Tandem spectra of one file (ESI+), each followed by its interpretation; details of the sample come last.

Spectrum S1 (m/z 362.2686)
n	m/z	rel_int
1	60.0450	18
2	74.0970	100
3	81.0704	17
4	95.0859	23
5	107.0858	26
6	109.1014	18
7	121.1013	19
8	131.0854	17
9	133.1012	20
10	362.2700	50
The ion is C22H36NO3+. Confidence 1.00. tR 283 s.
Peak formulas, by exact mass: 60.0450 C2H6NO+; 74.0970 C4H12N+; 81.0704 C6H9+; 95.0859 C7H11+; 107.0858 C8H11+; 109.1014 C8H13+; 362.2700 C22H36NO3+ precursor

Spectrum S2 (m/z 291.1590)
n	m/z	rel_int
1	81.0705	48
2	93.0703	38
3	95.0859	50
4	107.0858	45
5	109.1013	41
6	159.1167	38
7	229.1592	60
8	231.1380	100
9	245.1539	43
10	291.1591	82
The ion is C17H23O4+. Confidence 0.99. tR 283 s.
Peak formulas, by exact mass: 81.0705 C6H9+; 93.0703 C7H9+; 95.0859 C7H11+; 107.0858 C8H11+; 109.1013 C8H13+; 229.1592 C16H21O+ (loss of CH2O3); 231.1380 C15H19O2+ (loss of C2H4O2); 245.1539 C16H21O2+ (loss of CH2O2); 291.1591 C17H23O4+ precursor

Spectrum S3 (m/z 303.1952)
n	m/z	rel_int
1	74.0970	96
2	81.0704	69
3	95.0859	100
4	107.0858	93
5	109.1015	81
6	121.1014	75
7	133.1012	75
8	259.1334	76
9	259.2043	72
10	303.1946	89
The ion is C19H27O3+. Confidence 1.00. tR 283 s.
Peak formulas, by exact mass: 81.0704 C6H9+; 95.0859 C7H11+; 107.0858 C8H11+; 109.1015 C8H13+; 259.1334 C16H19O3+ (loss of C3H8); 303.1946 C19H27O3+ precursor

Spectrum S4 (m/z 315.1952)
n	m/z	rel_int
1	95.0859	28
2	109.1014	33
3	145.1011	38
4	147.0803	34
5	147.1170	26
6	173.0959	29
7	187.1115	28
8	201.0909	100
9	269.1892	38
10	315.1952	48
The ion is C20H27O3+. Confidence 1.00. tR 284 s.
Peak formulas, by exact mass: 95.0859 C7H11+; 109.1014 C8H13+; 173.0959 C12H13O+; 187.1115 C13H15O+; 201.0909 C13H13O2+; 315.1952 C20H27O3+ precursor

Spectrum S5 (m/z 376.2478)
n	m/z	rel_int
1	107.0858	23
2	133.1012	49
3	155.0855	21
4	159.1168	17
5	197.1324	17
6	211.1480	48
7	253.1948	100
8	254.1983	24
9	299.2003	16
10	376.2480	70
The ion is C22H34NO4+. Class: Prenol lipids. Confidence 1.00. tR 284 s.
Peak formulas, by exact mass: 107.0858 C8H11+; 155.0855 C12H11+; 197.1324 C15H17+; 211.1480 C16H19+; 253.1948 C19H25+; 299.2003 C20H27O2+ (loss of C2H7NO2); 376.2480 C22H34NO4+ precursor

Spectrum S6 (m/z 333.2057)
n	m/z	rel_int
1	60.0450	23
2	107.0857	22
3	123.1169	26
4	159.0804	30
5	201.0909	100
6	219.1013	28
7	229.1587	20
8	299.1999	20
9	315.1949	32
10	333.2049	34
The ion is C20H29O4+. Confidence 1.00. tR 285 s.
Peak formulas, by exact mass: 107.0857 C8H11+; 159.0804 C11H11O+; 201.0909 C13H13O2+; 219.1013 C13H15O3+; 229.1587 C16H21O+; 315.1949 C20H27O3+ (loss of H2O); 333.2049 C20H29O4+ precursor

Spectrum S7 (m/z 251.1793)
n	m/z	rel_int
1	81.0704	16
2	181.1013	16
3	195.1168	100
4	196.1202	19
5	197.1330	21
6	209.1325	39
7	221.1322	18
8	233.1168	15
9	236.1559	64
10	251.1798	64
The ion is C19H23+. Confidence 0.99. tR 287 s.
Peak formulas, by exact mass: 81.0704 C6H9+; 181.1013 C14H13+ (loss of C5H10); 195.1168 C15H15+ (loss of C4H8); 197.1330 C15H17+ (loss of C4H6); 209.1325 C16H17+ (loss of C3H6); 221.1322 C17H17+ (loss of C2H6); 236.1559 C18H20+•; 251.1798 C19H23+ precursor

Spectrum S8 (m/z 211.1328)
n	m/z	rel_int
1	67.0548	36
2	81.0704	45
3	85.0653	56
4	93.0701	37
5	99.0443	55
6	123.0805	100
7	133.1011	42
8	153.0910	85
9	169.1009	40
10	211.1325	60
The ion is C12H19O3+. Confidence 1.00. tR 287 s.
Peak formulas, by exact mass: 67.0548 C5H7+; 81.0704 C6H9+; 85.0653 C5H9O+; 93.0701 C7H9+; 99.0443 C5H7O2+; 123.0805 C8H11O+ (loss of C4H8O2); 153.0910 C9H13O2+ (loss of C3H6O); 211.1325 C12H19O3+ precursor

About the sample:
Source given for the study: environmental samples
Mass spectrometer: Q Exactive HF
Preparation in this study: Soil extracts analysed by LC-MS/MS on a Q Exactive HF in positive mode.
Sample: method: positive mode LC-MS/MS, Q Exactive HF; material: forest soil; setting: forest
Dataset: Tuebingen Forest Soil Meta-Metabolome
MassIVE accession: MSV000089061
